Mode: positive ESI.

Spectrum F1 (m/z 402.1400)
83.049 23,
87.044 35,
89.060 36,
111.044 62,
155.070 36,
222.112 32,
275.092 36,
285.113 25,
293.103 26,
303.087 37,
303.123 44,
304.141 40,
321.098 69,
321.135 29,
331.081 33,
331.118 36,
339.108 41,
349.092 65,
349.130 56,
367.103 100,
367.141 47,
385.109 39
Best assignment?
Ion formula C17H24NO10+; adduct and structure open. Confidence 0.99. RT = 2.7 min.
Fragment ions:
m/z 83.049 C5H7O+
m/z 87.044 C4H7O2+
m/z 89.060 C4H9O2+
m/z 111.044 C6H7O2+
m/z 155.070 C8H11O3+
m/z 222.112 C12H16NO3+
m/z 275.092 C15H15O5+
m/z 293.103 C15H17O6+
m/z 303.087 C16H15O6+
m/z 304.141 C13H22NO7+
m/z 321.098 C16H17O7+
m/z 331.081 C17H15O7+
m/z 339.108 C16H19O8+
m/z 349.092 C17H17O8+
m/z 367.103 C17H19O9+

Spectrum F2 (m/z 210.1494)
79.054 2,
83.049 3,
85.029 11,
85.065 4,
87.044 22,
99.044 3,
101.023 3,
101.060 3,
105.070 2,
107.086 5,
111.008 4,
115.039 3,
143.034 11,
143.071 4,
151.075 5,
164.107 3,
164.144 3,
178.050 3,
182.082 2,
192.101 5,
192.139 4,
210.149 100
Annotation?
Ion formula C12H20NO2+; adduct and structure open. Confidence 1.00. RT = 1.4 min.
Fragment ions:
m/z 79.054 C6H7+
m/z 83.049 C5H7O+
m/z 85.029 C4H5O2+
m/z 85.065 C5H9O+
m/z 87.044 C4H7O2+
m/z 99.044 C5H7O2+
m/z 101.060 C5H9O2+
m/z 105.070 C8H9+
m/z 107.086 C8H11+
m/z 151.075 C9H11O2+
m/z 164.107 C10H14NO+
m/z 164.144 C11H18N+
m/z 192.139 C12H18NO+
m/z 210.149 C12H20NO2+ precursor

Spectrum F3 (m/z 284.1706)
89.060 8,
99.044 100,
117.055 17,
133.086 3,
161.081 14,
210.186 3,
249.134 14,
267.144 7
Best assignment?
Ion formula C11H26NO7+; adduct and structure open. Confidence 1.00. RT = 2.9 min.
Fragment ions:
m/z 89.060 C4H9O2+
m/z 99.044 C5H7O2+
m/z 117.055 C5H9O3+
m/z 249.134 C11H21O6+
m/z 267.144 C11H23O7+

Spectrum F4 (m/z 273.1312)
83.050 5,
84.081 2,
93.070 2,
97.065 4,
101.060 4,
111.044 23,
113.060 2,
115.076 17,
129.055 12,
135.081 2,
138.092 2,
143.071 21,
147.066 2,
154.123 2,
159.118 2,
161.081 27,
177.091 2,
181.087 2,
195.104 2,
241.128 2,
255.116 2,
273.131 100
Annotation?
C11H22NaO6+; most likely C11H22O6 as [M+Na]+. No structure assigned. This ion alone may not settle the call. Confidence 0.91. RT = 4.0 min.
Fragment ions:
m/z 83.050 C5H7O+
m/z 93.070 C7H9+
m/z 97.065 C6H9O+
m/z 101.060 C5H9O2+
m/z 111.044 C6H7O2+
m/z 113.060 C6H9O2+
m/z 115.076 C6H11O2+
m/z 129.055 C6H9O3+
m/z 135.081 C9H11O+
m/z 143.071 C7H11O3+
m/z 147.066 C6H11O4+
m/z 161.081 C7H13O4+
m/z 177.091 C11H13O2+
m/z 181.087 C10H13O3+
m/z 273.131 C11H22NaO6+ precursor

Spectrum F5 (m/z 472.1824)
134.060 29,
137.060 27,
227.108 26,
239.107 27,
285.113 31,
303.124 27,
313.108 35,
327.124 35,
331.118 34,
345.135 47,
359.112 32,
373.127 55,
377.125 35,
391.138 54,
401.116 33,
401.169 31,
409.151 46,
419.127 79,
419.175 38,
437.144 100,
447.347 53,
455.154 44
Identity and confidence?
Ion formula C21H30NO11+; adduct and structure open. Confidence 1.00. RT = 4.2 min.
Fragment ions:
m/z 137.060 C8H9O2+
m/z 239.107 C16H15O2+
m/z 303.124 C17H19O5+
m/z 313.108 C18H17O5+
m/z 327.124 C19H19O5+
m/z 331.118 C18H19O6+
m/z 345.135 C19H21O6+
m/z 359.112 C19H19O7+
m/z 377.125 C19H21O8+
m/z 391.138 C20H23O8+
m/z 401.169 C18H27NO9+•
m/z 409.151 C20H25O9+
m/z 437.144 C21H25O10+
m/z 455.154 C21H27O11+

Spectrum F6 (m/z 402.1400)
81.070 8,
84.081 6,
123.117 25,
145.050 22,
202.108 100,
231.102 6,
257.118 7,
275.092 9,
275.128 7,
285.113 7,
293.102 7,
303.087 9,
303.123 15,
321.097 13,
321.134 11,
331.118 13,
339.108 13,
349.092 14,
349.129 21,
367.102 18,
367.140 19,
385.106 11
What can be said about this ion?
Ion formula C17H24NO10+; adduct and structure open. Confidence 0.99. RT = 3.3 min.
Fragment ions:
m/z 81.070 C6H9+
m/z 123.117 C9H15+
m/z 145.050 C6H9O4+
m/z 202.108 C9H16NO4+
m/z 231.102 C14H15O3+
m/z 257.118 C16H17O3+
m/z 275.092 C15H15O5+
m/z 275.128 C16H19O4+
m/z 293.102 C15H17O6+
m/z 303.087 C16H15O6+
m/z 321.097 C16H17O7+
m/z 339.108 C16H19O8+
m/z 349.092 C17H17O8+
m/z 367.102 C17H19O9+

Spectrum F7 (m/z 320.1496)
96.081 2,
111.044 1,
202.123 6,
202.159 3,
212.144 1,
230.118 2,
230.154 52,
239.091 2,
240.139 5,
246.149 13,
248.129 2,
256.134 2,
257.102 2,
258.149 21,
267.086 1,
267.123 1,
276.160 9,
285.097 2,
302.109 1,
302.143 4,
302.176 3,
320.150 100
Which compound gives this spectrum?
C17H22NO5+; most likely C17H21NO5 as [M+H]+. No structure assigned. Confidence 0.88. RT = 2.9 min.
Fragment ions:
m/z 202.123 C13H16NO+
m/z 202.159 C14H20N+
m/z 230.118 C14H16NO2+
m/z 230.154 C15H20NO+
m/z 240.139 C16H18NO+
m/z 246.149 C15H20NO2+
m/z 258.149 C16H20NO2+
m/z 276.160 C16H22NO3+
m/z 320.150 C17H22NO5+ precursor

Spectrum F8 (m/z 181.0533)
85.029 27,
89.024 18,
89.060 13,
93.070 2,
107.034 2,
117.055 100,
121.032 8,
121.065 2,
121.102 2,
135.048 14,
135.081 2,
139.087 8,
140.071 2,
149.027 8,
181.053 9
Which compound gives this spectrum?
C6H13O4S+; most likely C6H12O4S as [M+H]+. No structure assigned. Confidence 0.90. RT = 1.0 min.
Fragment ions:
m/z 85.029 C4H5O2+
m/z 89.024 C3H5O3+
m/z 89.060 C4H9O2+
m/z 117.055 C5H9O3+
m/z 121.032 C4H9O2S+
m/z 135.048 C5H11O2S+
m/z 149.027 C5H9O3S+
m/z 181.053 C6H13O4S+ precursor

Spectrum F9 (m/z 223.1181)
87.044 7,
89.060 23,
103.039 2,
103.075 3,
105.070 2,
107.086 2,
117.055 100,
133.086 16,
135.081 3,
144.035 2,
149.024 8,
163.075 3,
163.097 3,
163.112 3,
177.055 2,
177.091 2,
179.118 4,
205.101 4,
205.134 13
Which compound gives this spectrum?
C9H19O6+; most likely C9H18O6 as [M+H]+. No structure assigned. Confidence 0.98. RT = 2.9 min.
Fragment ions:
m/z 87.044 C4H7O2+
m/z 89.060 C4H9O2+
m/z 117.055 C5H9O3+
m/z 133.086 C6H13O3+

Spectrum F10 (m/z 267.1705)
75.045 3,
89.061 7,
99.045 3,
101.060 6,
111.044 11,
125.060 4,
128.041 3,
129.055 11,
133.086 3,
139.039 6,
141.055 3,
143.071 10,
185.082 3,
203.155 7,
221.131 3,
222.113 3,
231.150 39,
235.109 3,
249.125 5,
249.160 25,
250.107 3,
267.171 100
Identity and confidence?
Ion formula C14H23N2O3+; adduct and structure open. Confidence 0.97. RT = 3.6 min.
Fragment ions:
m/z 101.060 C5H9O2+
m/z 111.044 C6H7O2+
m/z 125.060 C7H9O2+
m/z 129.055 C6H9O3+
m/z 139.039 C7H7O3+
m/z 141.055 C7H9O3+
m/z 143.071 C7H11O3+
m/z 203.155 C13H19N2+
m/z 222.113 C12H16NO3+
m/z 231.150 C14H19N2O+
m/z 249.160 C14H21N2O2+
m/z 267.171 C14H23N2O3+ precursor

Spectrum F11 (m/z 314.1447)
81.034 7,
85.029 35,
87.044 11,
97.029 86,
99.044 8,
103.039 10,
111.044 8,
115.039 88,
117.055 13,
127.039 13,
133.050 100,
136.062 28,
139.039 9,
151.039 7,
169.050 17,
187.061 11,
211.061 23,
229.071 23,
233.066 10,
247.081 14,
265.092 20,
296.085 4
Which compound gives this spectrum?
C11H24NO9+; most likely C11H20O9 as [M+NH4]+. No structure assigned. Class: Organooxygen compounds. Confidence 0.98. RT = 0.9 min.
Fragment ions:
m/z 81.034 C5H5O+
m/z 85.029 C4H5O2+
m/z 87.044 C4H7O2+
m/z 97.029 C5H5O2+
m/z 99.044 C5H7O2+
m/z 103.039 C4H7O3+
m/z 111.044 C6H7O2+
m/z 115.039 C5H7O3+
m/z 117.055 C5H9O3+
m/z 127.039 C6H7O3+
m/z 133.050 C5H9O4+
m/z 139.039 C7H7O3+
m/z 151.039 C8H7O3+
m/z 169.050 C8H9O4+
m/z 187.061 C8H11O5+
m/z 211.061 C10H11O5+
m/z 229.071 C10H13O6+
m/z 233.066 C9H13O7+
m/z 247.081 C10H15O7+
m/z 265.092 C10H17O8+

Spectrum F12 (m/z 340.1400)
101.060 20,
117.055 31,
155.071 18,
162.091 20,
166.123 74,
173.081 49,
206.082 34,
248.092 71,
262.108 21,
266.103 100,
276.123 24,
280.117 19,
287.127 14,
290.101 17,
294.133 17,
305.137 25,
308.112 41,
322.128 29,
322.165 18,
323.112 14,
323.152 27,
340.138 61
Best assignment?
C16H22NO7+; most likely C16H21NO7 as [M+H]+. No structure assigned. Confidence 0.75. RT = 4.3 min.
Fragment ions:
m/z 101.060 C5H9O2+
m/z 117.055 C5H9O3+
m/z 155.071 C8H11O3+
m/z 162.091 C10H12NO+
m/z 166.123 C10H16NO+
m/z 173.081 C8H13O4+
m/z 206.082 C11H12NO3+
m/z 248.092 C13H14NO4+
m/z 262.108 C14H16NO4+
m/z 266.103 C13H16NO5+
m/z 276.123 C15H18NO4+
m/z 294.133 C15H20NO5+
m/z 322.128 C16H20NO6+
m/z 323.112 C16H19O7+
m/z 340.138 C16H22NO7+ precursor

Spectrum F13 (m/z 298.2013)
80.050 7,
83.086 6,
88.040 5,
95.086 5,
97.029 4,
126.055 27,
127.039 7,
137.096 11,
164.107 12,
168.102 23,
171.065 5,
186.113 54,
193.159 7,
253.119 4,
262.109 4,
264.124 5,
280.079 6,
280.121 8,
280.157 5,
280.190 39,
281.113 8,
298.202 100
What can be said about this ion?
Ion formula C16H28NO4+; adduct and structure open. Confidence 1.00. RT = 2.1 min.
Fragment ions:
m/z 80.050 C5H6N+
m/z 83.086 C6H11+
m/z 88.040 C3H6NO2+
m/z 95.086 C7H11+
m/z 97.029 C5H5O2+
m/z 126.055 C6H8NO2+
m/z 127.039 C6H7O3+
m/z 137.096 C9H13O+
m/z 164.107 C10H14NO+
m/z 168.102 C9H14NO2+
m/z 171.065 C8H11O4+
m/z 186.113 C9H16NO3+
m/z 193.159 C13H21O+
m/z 280.190 C16H26NO3+
m/z 298.202 C16H28NO4+ precursor

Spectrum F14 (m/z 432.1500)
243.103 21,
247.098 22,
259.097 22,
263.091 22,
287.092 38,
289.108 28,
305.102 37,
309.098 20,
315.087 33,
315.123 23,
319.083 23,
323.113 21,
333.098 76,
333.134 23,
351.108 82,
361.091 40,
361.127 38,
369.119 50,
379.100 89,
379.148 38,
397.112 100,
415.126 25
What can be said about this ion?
Ion formula C18H26NO11+; adduct and structure open. Confidence 0.95. RT = 2.7 min.
Fragment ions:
m/z 247.098 C14H15O4+
m/z 259.097 C15H15O4+
m/z 263.091 C14H15O5+
m/z 287.092 C16H15O5+
m/z 289.108 C16H17O5+
m/z 305.102 C16H17O6+
m/z 309.098 C15H17O7+
m/z 315.087 C17H15O6+
m/z 319.083 C16H15O7+
m/z 323.113 C16H19O7+
m/z 333.098 C17H17O7+
m/z 351.108 C17H19O8+
m/z 361.091 C18H17O8+
m/z 369.119 C17H21O9+
m/z 379.148 C15H25NO10+•
m/z 397.112 C18H21O10+
m/z 415.126 C18H23O11+

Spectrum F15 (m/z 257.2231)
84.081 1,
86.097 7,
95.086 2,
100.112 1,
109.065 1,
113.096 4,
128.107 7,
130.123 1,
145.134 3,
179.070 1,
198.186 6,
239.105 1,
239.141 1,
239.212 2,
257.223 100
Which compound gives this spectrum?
C14H29N2O2+; most likely C14H28N2O2 as [M+H]+. No structure assigned. Confidence 0.96. RT = 0.7 min.
Fragment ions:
m/z 84.081 C5H10N+
m/z 86.097 C5H12N+
m/z 95.086 C7H11+
m/z 100.112 C6H14N+
m/z 109.065 C7H9O+
m/z 113.096 C7H13O+
m/z 128.107 C7H14NO+
m/z 130.123 C7H16NO+
m/z 145.134 C7H17N2O+
m/z 198.186 C12H24NO+
m/z 239.212 C14H27N2O+
m/z 257.223 C14H29N2O2+ precursor

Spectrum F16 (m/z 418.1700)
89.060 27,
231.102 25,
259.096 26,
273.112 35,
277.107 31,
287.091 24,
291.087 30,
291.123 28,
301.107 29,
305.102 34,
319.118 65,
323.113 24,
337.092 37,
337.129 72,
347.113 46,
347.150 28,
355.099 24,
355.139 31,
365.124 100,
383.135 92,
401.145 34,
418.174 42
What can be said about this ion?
C18H28NO10+; most likely C18H24O10 as [M+NH4]+. No structure assigned. Confidence 0.96. RT = 3.5 min.
Fragment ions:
m/z 89.060 C4H9O2+
m/z 273.112 C16H17O4+
m/z 277.107 C15H17O5+
m/z 287.091 C16H15O5+
m/z 291.087 C15H15O6+
m/z 291.123 C16H19O5+
m/z 301.107 C17H17O5+
m/z 305.102 C16H17O6+
m/z 319.118 C17H19O6+
m/z 323.113 C16H19O7+
m/z 337.092 C16H17O8+
m/z 337.129 C17H21O7+
m/z 347.113 C18H19O7+
m/z 355.139 C17H23O8+
m/z 365.124 C18H21O8+
m/z 383.135 C18H23O9+
m/z 401.145 C18H25O10+
m/z 418.174 C18H28NO10+ precursor

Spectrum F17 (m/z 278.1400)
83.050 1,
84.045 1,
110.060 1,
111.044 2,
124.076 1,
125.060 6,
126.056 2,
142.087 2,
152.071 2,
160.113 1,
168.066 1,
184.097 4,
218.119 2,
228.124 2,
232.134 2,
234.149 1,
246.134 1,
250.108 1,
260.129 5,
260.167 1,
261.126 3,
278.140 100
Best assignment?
Ion formula C15H20NO4+; adduct and structure open. Confidence 1.00. RT = 1.7 min.
Fragment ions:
m/z 83.050 C5H7O+
m/z 84.045 C4H6NO+
m/z 110.060 C6H8NO+
m/z 111.044 C6H7O2+
m/z 124.076 C7H10NO+
m/z 125.060 C7H9O2+
m/z 126.056 C6H8NO2+
m/z 142.087 C7H12NO2+
m/z 152.071 C8H10NO2+
m/z 160.113 C11H14N+
m/z 168.066 C8H10NO3+
m/z 184.097 C9H14NO3+
m/z 218.119 C13H16NO2+
m/z 228.124 C11H18NO4+
m/z 232.134 C14H18NO2+
m/z 234.149 C14H20NO2+
m/z 250.108 C13H16NO4+
m/z 260.129 C15H18NO3+
m/z 278.140 C15H20NO4+ precursor

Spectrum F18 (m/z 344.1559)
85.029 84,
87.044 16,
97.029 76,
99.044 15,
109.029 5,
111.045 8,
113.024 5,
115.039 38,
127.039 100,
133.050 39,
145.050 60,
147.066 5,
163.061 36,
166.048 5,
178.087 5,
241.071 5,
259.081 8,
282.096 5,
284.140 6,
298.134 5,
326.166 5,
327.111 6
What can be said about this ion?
C12H26NO10+; most likely C12H22O10 as [M+NH4]+. No structure assigned. Confidence 0.98. RT = 0.9 min.
Fragment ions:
m/z 85.029 C4H5O2+
m/z 87.044 C4H7O2+
m/z 97.029 C5H5O2+
m/z 99.044 C5H7O2+
m/z 109.029 C6H5O2+
m/z 111.045 C6H7O2+
m/z 113.024 C5H5O3+
m/z 115.039 C5H7O3+
m/z 127.039 C6H7O3+
m/z 133.050 C5H9O4+
m/z 145.050 C6H9O4+
m/z 147.066 C6H11O4+
m/z 163.061 C6H11O5+
m/z 178.087 C10H12NO2+
m/z 241.071 C11H13O6+
m/z 259.081 C11H15O7+

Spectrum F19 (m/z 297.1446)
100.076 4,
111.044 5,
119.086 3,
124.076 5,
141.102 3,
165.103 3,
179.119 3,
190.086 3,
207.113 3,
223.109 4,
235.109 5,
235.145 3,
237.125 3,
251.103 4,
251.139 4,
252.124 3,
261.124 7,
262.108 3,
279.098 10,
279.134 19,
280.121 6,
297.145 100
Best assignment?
Ion formula C14H21N2O5+; adduct and structure open. Confidence 0.99. RT = 2.0 min.
Fragment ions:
m/z 100.076 C5H10NO+
m/z 111.044 C6H7O2+
m/z 119.086 C9H11+
m/z 124.076 C7H10NO+
m/z 141.102 C7H13N2O+
m/z 165.103 C9H13N2O+
m/z 179.119 C10H15N2O+
m/z 190.086 C11H12NO2+
m/z 207.113 C11H15N2O2+
m/z 235.109 C12H15N2O3+
m/z 235.145 C13H19N2O2+
m/z 251.103 C12H15N2O4+
m/z 251.139 C13H19N2O3+
m/z 252.124 C13H18NO4+
m/z 261.124 C14H17N2O3+
m/z 262.108 C14H16NO4+
m/z 279.134 C14H19N2O4+
m/z 297.145 C14H21N2O5+ precursor

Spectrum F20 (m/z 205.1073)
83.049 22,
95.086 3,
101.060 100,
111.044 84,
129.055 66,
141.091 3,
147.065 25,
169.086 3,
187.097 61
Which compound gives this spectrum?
Ion formula C9H17O5+; adduct and structure open. Confidence 1.00. RT = 3.6 min.
Fragment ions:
m/z 83.049 C5H7O+
m/z 101.060 C5H9O2+
m/z 111.044 C6H7O2+
m/z 129.055 C6H9O3+
m/z 147.065 C6H11O4+
m/z 187.097 C9H15O4+

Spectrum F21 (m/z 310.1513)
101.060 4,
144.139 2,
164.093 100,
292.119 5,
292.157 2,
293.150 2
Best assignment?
Ion formula C13H20N5O4+; adduct and structure open. Confidence 0.99. RT = 3.1 min.
Fragment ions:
m/z 164.093 C7H10N5+

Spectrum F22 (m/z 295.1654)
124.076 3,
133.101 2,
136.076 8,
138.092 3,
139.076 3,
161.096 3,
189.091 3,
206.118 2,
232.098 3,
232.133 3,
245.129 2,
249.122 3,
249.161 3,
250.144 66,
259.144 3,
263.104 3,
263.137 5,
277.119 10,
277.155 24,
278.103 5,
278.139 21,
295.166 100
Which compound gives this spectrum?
Ion formula C15H23N2O4+; adduct and structure open. Confidence 0.99. RT = 3.2 min.
Fragment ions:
m/z 124.076 C7H10NO+
m/z 136.076 C8H10NO+
m/z 138.092 C8H12NO+
m/z 139.076 C8H11O2+
m/z 161.096 C11H13O+
m/z 189.091 C12H13O2+
m/z 249.161 C14H21N2O2+
m/z 250.144 C14H20NO3+
m/z 259.144 C15H19N2O2+
m/z 277.155 C15H21N2O3+
m/z 278.139 C15H20NO4+
m/z 295.166 C15H23N2O4+ precursor

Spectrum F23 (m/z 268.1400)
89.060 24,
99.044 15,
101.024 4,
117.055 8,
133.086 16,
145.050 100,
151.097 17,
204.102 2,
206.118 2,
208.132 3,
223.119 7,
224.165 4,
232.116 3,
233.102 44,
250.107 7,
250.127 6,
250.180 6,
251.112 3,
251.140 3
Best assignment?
C10H22NO7+; most likely C10H18O7 as [M+NH4]+. No structure assigned. Confidence 0.98. RT = 2.8 min.
Possible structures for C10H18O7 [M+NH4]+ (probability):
0.14 4-[2-[2-(2-hydroxyethoxy)ethoxy]ethoxy]-4-oxobutanoic acid, O=C(O)CCC(=O)OCCOCCOCCO (in silico)
0.86 none of these
Fragment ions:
m/z 89.060 C4H9O2+
m/z 99.044 C5H7O2+
m/z 117.055 C5H9O3+
m/z 133.086 C6H13O3+
m/z 145.050 C6H9O4+
m/z 151.097 C6H15O4+
m/z 223.119 C9H19O6+
m/z 233.102 C10H17O6+

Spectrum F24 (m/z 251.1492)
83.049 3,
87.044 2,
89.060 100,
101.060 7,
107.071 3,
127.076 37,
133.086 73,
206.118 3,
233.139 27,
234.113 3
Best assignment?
C11H23O6+; most likely C11H22O6 as [M+H]+. No structure assigned. Confidence 0.99. RT = 3.8 min.
Fragment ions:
m/z 89.060 C4H9O2+
m/z 101.060 C5H9O2+
m/z 127.076 C7H11O2+
m/z 133.086 C6H13O3+
m/z 233.139 C11H21O5+

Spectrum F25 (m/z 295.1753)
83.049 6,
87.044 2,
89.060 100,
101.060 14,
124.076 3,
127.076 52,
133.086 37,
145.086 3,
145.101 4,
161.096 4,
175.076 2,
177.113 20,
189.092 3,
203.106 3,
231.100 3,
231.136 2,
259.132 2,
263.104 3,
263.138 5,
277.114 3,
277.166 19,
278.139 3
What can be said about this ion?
C13H27O7+; most likely C13H26O7 as [M+H]+. No structure assigned. Confidence 0.88. RT = 4.1 min.
Fragment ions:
m/z 83.049 C5H7O+
m/z 89.060 C4H9O2+
m/z 101.060 C5H9O2+
m/z 127.076 C7H11O2+
m/z 133.086 C6H13O3+
m/z 161.096 C11H13O+
m/z 177.113 C8H17O4+
m/z 277.166 C13H25O6+

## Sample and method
Source given for the study: environmental samples
MS platform: Q Exactive
Setting: coral reef, Moorea
Material: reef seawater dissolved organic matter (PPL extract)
Extract: solid-phase extraction (PPL)
Project: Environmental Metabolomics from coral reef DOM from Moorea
